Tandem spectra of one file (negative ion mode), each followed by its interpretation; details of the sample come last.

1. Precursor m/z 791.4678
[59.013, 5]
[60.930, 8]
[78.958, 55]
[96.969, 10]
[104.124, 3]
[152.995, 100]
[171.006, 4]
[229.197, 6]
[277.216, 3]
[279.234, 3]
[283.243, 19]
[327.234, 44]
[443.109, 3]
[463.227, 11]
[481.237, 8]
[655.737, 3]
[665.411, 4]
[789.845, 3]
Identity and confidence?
phosphatidic acid; PA 22:6_22:6; C47H69O8P; [M-H]-. RT = 475 s.
Peak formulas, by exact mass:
  229.197 C17H25-
  283.243 C21H31-
  327.234 C22H31O2-
  463.227 C25H36O6P-
  481.237 C25H38O7P-

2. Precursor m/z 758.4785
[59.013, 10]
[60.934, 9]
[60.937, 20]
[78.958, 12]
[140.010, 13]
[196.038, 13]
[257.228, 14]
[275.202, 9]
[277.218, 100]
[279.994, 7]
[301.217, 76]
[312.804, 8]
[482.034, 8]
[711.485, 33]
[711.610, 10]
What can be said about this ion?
Head-group and chain ions give phosphatidylethanolamine: PE 18:3_20:5, C43H70NO8P, [M-H]-. Double-bond positions are not determined. RT = 478 s.
Peak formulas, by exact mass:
  196.038 C5H11NO5P-
  257.228 C19H29-
  275.202 C18H27O2-
  277.218 C18H29O2-
  301.217 C20H29O2-

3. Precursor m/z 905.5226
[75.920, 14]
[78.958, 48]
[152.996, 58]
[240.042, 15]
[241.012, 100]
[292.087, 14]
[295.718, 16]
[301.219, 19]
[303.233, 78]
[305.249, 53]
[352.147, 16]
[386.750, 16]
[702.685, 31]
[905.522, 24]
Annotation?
phosphatidylinositol; PI 20:4_20:4; C49H79O13P; [M-H]-. Chain lengths come from the fragments; sn-positions and double-bond positions are open. RT = 481 s.
Peak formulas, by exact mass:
  152.996 C3H6O5P-
  292.087 C15H17O4P-•
  301.219 C20H29O2-
  303.233 C20H31O2-
  305.249 C20H33O2-
  905.522 C49H78O13P- (precursor)

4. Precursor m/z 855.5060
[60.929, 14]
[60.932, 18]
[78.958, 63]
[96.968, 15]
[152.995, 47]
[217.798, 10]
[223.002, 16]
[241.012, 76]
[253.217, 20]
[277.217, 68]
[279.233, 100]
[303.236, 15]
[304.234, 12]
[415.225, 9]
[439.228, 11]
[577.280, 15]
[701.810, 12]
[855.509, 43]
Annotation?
[M-H]- of PI 18:2_18:3, C45H77O13P (rule-based lipid annotation). Double-bond positions are not determined. RT = 485 s.
Peak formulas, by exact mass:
  223.002 C6H8O7P-
  241.012 C6H10O8P-
  277.217 C18H29O2-
  279.233 C18H31O2-
  577.280 C27H46O11P-
  855.509 C45H76O13P- (precursor)

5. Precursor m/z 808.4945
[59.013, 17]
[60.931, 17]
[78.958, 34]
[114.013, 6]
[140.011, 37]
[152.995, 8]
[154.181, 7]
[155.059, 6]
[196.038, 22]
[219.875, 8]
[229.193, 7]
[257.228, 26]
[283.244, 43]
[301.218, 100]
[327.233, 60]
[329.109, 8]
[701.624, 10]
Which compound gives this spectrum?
Lipid: PE 20:5_22:6 (C47H72NO8P, [M-H]-). RT = 489 s.
Peak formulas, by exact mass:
  196.038 C5H11NO5P-
  257.228 C19H29-
  283.244 C21H31-
  301.218 C20H29O2-

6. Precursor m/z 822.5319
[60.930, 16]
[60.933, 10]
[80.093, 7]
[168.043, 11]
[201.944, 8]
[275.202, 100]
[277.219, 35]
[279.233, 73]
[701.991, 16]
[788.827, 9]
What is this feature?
Likely formula C44H76NO8P ([M+HCOO]-, ion C45H77NO10P-). Class: Glycerophospholipids. Confidence 0.91. RT = 493 s.
Peak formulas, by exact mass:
  168.043 C8H8O4-•
  275.202 C18H27O2-
  277.219 C18H29O2-
  279.233 C18H31O2-

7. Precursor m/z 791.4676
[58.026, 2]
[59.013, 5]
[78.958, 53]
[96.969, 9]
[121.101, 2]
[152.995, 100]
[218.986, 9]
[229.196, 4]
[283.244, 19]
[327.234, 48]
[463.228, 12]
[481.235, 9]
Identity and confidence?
Fragments are those of a phosphatidic acid. Mass fits PA 22:6_22:6, C47H69O8P, as [M-H]-. RT = 497 s.
Peak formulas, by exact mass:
  229.196 C17H25-
  283.244 C21H31-
  327.234 C22H31O2-
  463.228 C25H36O6P-

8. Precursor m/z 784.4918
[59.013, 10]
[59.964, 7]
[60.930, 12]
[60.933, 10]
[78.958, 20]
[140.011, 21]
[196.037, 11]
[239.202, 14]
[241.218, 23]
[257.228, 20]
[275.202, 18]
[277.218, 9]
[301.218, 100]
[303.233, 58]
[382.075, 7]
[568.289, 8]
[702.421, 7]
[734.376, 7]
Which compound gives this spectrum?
Level 3: PE 20:4_20:5 | C45H72NO8P | [M-H]-. RT = 497 s.
Peak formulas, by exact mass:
  140.011 C6H4O4-•
  239.202 C15H27O2-
  241.218 C15H29O2-
  257.228 C19H29-
  277.218 C18H29O2-
  301.218 C20H29O2-
  303.233 C20H31O2-

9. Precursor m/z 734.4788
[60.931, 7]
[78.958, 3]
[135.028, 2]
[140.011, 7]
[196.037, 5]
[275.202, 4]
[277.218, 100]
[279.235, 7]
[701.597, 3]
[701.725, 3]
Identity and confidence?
PE 18:3_18:3, C41H70NO8P, [M-H]-; phosphatidylethanolamine by its class-specific fragments. RT = 500 s.
Peak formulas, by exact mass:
  275.202 C18H27O2-
  277.218 C18H29O2-
  279.235 C18H31O2-

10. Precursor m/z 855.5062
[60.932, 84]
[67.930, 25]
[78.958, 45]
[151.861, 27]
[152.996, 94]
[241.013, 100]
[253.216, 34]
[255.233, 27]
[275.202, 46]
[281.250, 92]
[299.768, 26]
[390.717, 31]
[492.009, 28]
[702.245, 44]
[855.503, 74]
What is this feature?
Lipid: PI 18:1_18:4 (C45H77O13P, [M-H]-). Double-bond positions are not determined. RT = 506 s.
Peak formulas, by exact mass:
  152.996 C3H6O5P-
  241.013 C6H10O8P-
  255.233 C16H31O2-
  275.202 C18H27O2-
  281.250 C18H33O2-
  855.503 C45H76O13P- (precursor)

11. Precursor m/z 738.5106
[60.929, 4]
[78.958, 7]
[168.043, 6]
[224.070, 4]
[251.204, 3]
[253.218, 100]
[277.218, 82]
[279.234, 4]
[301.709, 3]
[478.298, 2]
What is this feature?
Likely formula C41H74NO8P ([M-H]-, ion C41H73NO8P-). Class: Glycerophospholipids. Confidence 0.98. RT = 507 s.
Chance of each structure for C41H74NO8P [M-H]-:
  CCC=CCC=CCC=CCCCCCCCC(=O)OC(COC(=O)CCCCCCCC=CCCCCCC)COP(=O)(O)OCCN(C)C, p=0.23
  CCC=CCC=CCC=CCCCCCCCC(=O)OCC(COP(=O)(O)OCCN(C)C)OC(=O)CCCCCCCC=CCCCCCC, p=0.16
  other, p=0.61
Peak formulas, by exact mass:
  168.043 C4H11NO4P-
  224.070 C7H15NO5P-
  253.218 C16H29O2-
  277.218 C18H29O2-
  279.234 C18H31O2-

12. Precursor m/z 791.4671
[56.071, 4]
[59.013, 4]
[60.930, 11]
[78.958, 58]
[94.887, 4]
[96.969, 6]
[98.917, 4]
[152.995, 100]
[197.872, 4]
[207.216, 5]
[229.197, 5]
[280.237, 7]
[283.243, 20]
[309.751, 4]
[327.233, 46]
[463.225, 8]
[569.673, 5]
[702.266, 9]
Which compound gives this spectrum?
[M-H]- of PA 22:6_22:6, C47H69O8P (rule-based lipid annotation). RT = 508 s.
Peak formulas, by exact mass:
  229.197 C17H25-

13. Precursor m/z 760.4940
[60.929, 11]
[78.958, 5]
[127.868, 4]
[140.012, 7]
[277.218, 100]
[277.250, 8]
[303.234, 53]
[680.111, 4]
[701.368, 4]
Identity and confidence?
[M-H]- of PE 18:3_20:4, C43H72NO8P (rule-based lipid annotation). RT = 509 s.
Peak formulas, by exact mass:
  140.012 C2H7NO4P-
  277.218 C18H29O2-
  303.234 C20H31O2-

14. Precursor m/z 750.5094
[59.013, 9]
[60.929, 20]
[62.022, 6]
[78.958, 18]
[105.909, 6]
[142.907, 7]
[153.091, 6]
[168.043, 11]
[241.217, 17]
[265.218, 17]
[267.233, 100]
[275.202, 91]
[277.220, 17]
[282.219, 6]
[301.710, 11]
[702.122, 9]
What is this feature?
Likely formula C42H74NO8P ([M-H]-, ion C42H73NO8P-). Class: Glycerophospholipids. Confidence 0.95. RT = 511 s.
Peak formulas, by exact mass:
  168.043 C4H11NO4P-
  241.217 C15H29O2-
  265.218 C17H29O2-
  267.233 C17H31O2-
  275.202 C18H27O2-
  277.220 C18H29O2-

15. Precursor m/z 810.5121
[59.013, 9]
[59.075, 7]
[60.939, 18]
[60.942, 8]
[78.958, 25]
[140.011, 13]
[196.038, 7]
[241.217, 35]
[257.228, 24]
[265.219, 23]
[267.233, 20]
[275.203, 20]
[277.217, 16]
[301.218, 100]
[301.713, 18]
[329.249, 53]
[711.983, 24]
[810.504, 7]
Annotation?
PE 20:5_22:5, C47H74NO8P, [M-H]-; phosphatidylethanolamine by its class-specific fragments. RT = 514 s.
Peak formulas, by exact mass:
  59.013 C2H3O2-
  140.011 C6H4O4-•
  196.038 C5H11NO5P-
  257.228 C19H29-
  265.219 C17H29O2-
  267.233 C17H31O2-
  275.203 C18H27O2-
  301.218 C20H29O2-
  329.249 C22H33O2-
  810.504 C47H73NO8P- (precursor)

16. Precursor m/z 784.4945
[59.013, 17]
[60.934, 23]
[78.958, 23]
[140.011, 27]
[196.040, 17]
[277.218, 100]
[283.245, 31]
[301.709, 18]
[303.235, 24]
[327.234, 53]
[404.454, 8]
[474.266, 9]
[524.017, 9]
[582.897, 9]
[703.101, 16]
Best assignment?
Head-group and chain ions give phosphatidylethanolamine: PE 18:3_22:6, C45H72NO8P, [M-H]-. RT = 518 s.
Peak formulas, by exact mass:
  140.011 C6H4O4-•
  196.040 C5H11NO5P-
  277.218 C18H29O2-
  283.245 C21H31-
  303.235 C20H31O2-
  327.234 C22H31O2-

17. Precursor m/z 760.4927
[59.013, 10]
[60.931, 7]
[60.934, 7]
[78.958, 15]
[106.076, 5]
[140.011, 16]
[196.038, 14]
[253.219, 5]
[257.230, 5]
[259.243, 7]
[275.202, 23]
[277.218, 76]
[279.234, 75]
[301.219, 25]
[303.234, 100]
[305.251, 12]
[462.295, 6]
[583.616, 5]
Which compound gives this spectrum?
phosphatidylethanolamine; PE 38:7; C43H72NO8P; [M-H]-. RT = 521 s.
Peak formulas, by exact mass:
  140.011 C6H4O4-•
  196.038 C9H8O5-•
  253.219 C16H29O2-
  257.230 C19H29-
  275.202 C18H27O2-
  277.218 C18H29O2-
  279.234 C18H31O2-
  301.219 C20H29O2-
  303.234 C20H31O2-
  305.251 C20H33O2-

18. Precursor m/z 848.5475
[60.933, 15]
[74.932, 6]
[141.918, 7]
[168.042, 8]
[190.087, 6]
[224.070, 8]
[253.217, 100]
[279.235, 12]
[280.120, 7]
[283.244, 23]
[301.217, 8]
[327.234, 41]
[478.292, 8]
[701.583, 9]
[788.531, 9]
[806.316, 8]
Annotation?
Fragments are those of a phosphatidylcholine. Mass fits PC 16:1_22:6, C46H78NO8P, as [M+HCOO]-. RT = 522 s.
Peak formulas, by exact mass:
  224.070 C7H15NO5P-
  253.217 C16H29O2-
  279.235 C18H31O2-
  280.120 C14H18NO5-
  283.244 C21H31-
  301.217 C20H29O2-
  327.234 C22H31O2-

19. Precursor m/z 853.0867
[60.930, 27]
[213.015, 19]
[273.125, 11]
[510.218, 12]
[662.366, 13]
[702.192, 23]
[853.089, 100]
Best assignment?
Unassigned. RT = 523 s

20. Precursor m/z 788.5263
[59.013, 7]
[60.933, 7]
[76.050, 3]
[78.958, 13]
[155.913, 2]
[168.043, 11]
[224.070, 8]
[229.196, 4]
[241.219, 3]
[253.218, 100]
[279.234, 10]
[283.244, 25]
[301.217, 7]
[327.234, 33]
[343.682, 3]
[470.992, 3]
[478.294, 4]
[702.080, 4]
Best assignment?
Likely formula C45H76NO8P ([M-H]-, ion C45H75NO8P-). Class: Glycerophospholipids. Confidence 0.98. RT = 524 s.
Chance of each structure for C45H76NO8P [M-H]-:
  CCC=CCC=CCC=CCC=CCC=CCC=CCCC(=O)OC(COC(=O)CCCCCCCC=CCCCCCC)COP(=O)(O)OCCN(C)C, p=0.25
  CCC=CCC=CCC=CCC=CCC=CCC=CCCC(=O)OCC(COP(=O)(O)OCCN(C)C)OC(=O)CCCCCCCC=CCCCCCC, p=0.20
  other, p=0.55
Peak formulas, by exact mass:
  168.043 C8H8O4-•
  224.070 C7H15NO5P-
  253.218 C16H29O2-
  279.234 C18H31O2-
  283.244 C21H31-
  301.217 C20H29O2-
  327.234 C22H31O2-

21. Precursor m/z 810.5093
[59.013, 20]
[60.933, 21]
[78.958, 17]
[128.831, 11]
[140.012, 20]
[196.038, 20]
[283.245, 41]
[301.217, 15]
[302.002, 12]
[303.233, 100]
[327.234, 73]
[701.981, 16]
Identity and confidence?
Lipid: PE 20:4_22:6 (C47H74NO8P, [M-H]-). RT = 525 s.
Peak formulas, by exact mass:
  140.012 C2H7NO4P-
  196.038 C5H11NO5P-
  283.245 C21H31-
  301.217 C20H29O2-
  303.233 C20H31O2-
  327.234 C22H31O2-

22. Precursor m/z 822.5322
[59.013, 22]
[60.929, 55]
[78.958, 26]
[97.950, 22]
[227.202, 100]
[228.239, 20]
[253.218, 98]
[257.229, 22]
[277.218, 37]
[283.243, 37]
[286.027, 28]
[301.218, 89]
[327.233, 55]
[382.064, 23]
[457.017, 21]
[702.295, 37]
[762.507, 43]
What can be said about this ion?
PC 36:6, C44H76NO8P, [M+HCOO]-; phosphatidylcholine by its class-specific fragments. RT = 525 s.
Peak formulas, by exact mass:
  227.202 C14H27O2-
  253.218 C16H29O2-
  257.229 C19H29-
  277.218 C18H29O2-
  286.027 C11H11O7P-•
  301.218 C20H29O2-
  327.233 C15H36O5P-

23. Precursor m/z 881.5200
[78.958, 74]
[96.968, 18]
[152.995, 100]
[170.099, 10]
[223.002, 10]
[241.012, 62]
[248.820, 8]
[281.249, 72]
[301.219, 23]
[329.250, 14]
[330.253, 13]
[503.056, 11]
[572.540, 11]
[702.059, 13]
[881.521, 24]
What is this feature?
PI 18:1_20:5, C47H79O13P, [M-H]-; phosphatidylinositol by its class-specific fragments. Chain lengths come from the fragments; sn-positions and double-bond positions are open. RT = 528 s.
Peak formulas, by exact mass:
  223.002 C6H8O7P-
  281.249 C18H33O2-
  301.219 C20H29O2-
  329.250 C22H33O2-
  881.521 C47H78O13P- (precursor)

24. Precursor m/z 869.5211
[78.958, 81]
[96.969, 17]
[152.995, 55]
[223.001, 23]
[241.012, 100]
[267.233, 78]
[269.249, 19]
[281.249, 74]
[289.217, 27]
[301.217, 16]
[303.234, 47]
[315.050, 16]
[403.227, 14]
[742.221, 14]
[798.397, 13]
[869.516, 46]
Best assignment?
Lipid: PI 37:5 (C46H79O13P, [M-H]-). RT = 529 s.
Peak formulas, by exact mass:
  241.012 C6H10O8P-
  267.233 C17H31O2-
  269.249 C17H33O2-
  281.249 C18H33O2-
  289.217 C19H29O2-
  303.234 C20H31O2-
  315.050 C9H16O10P-
  403.227 C20H36O6P-
  869.516 C46H78O13P- (precursor)

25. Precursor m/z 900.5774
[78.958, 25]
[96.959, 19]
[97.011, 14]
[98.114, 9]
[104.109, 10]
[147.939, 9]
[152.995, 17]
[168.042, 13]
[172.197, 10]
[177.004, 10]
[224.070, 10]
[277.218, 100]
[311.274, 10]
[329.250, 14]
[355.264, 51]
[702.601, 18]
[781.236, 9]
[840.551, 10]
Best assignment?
[M+HCOO]- of PC 42:9, C50H82NO8P. Confidence 1.00. RT = 530 s.
Peak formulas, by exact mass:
  104.109 C5H14NO-
  177.004 C5H5O7-
  224.070 C7H15NO5P-
  277.218 C18H29O2-
  329.250 C22H33O2-
  355.264 C17H40O5P-

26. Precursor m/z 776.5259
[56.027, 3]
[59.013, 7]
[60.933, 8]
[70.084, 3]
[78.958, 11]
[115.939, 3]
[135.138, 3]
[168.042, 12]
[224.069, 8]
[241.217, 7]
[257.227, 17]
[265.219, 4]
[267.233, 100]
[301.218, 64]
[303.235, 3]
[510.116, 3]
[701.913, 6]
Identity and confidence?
Likely formula C44H76NO8P ([M-H]-, ion C44H75NO8P-). Class: Glycerophospholipids. Confidence 0.96. RT = 530 s.
Chance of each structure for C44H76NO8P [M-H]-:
  CCC=CCC=CCC=CCC=CCC=CCCCC(=O)OC(COC(=O)CCCCCCCC=CCCCCCCC)COP(=O)(O)OCCN(C)C (in silico), p=0.13
  CCC=CCC=CCC=CCC=CCC=CCCCC(=O)OCC(COP(=O)(O)OCCN(C)C)OC(=O)CCCCCCCC=CCCCCCCC (in silico), p=0.03
  other, p=0.84
Peak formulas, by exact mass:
  257.227 C19H29-
  265.219 C17H29O2-
  267.233 C17H31O2-
  301.218 C20H29O2-

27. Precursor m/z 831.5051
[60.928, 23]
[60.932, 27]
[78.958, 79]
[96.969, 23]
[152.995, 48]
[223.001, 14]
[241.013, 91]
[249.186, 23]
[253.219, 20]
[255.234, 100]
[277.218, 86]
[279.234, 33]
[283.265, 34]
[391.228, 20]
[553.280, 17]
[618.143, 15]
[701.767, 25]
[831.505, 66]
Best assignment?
Level 3: PI 16:0_18:3 | C43H77O13P | [M-H]-. RT = 532 s.
Peak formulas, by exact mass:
  223.001 C6H8O7P-
  241.013 C6H10O8P-
  249.186 C16H25O2-
  253.219 C16H29O2-
  255.234 C16H31O2-
  277.218 C18H29O2-
  279.234 C18H31O2-
  283.265 C18H35O2-
  391.228 C19H36O6P-
  553.280 C25H46O11P-
  831.505 C43H76O13P- (precursor)

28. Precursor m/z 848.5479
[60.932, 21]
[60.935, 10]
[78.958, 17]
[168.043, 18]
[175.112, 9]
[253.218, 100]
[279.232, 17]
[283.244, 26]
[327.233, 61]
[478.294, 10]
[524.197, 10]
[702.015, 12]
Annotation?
Likely formula C46H78NO8P ([M+HCOO]-, ion C47H79NO10P-). Class: Glycerophospholipids. Confidence 0.95. RT = 533 s.
Peak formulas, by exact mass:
  168.043 C8H8O4-•
  253.218 C16H29O2-
  283.244 C21H31-
  327.233 C22H31O2-
  478.294 C23H45NO7P-

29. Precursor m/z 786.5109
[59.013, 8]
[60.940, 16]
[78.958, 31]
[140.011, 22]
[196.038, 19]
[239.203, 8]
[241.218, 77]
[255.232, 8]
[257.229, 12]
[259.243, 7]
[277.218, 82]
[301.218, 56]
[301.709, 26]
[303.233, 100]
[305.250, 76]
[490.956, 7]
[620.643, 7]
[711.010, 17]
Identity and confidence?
Lipid: PE 40:8 (C45H74NO8P, [M-H]-). Only the total of carbons and double bonds is known. RT = 537 s.
Peak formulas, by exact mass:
  140.011 C6H4O4-•
  196.038 C5H11NO5P-
  239.203 C15H27O2-
  241.218 C15H29O2-
  257.229 C19H29-
  277.218 C18H29O2-
  301.218 C20H29O2-
  305.250 C20H33O2-

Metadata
Sample origin: Danio rerio
Acquired on: Thermo Q Exactive HF-X Orbitrap
Method: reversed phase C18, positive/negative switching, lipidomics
Genotype: tango2 mutant
Material: muscle
Time: 4 weeks
Sample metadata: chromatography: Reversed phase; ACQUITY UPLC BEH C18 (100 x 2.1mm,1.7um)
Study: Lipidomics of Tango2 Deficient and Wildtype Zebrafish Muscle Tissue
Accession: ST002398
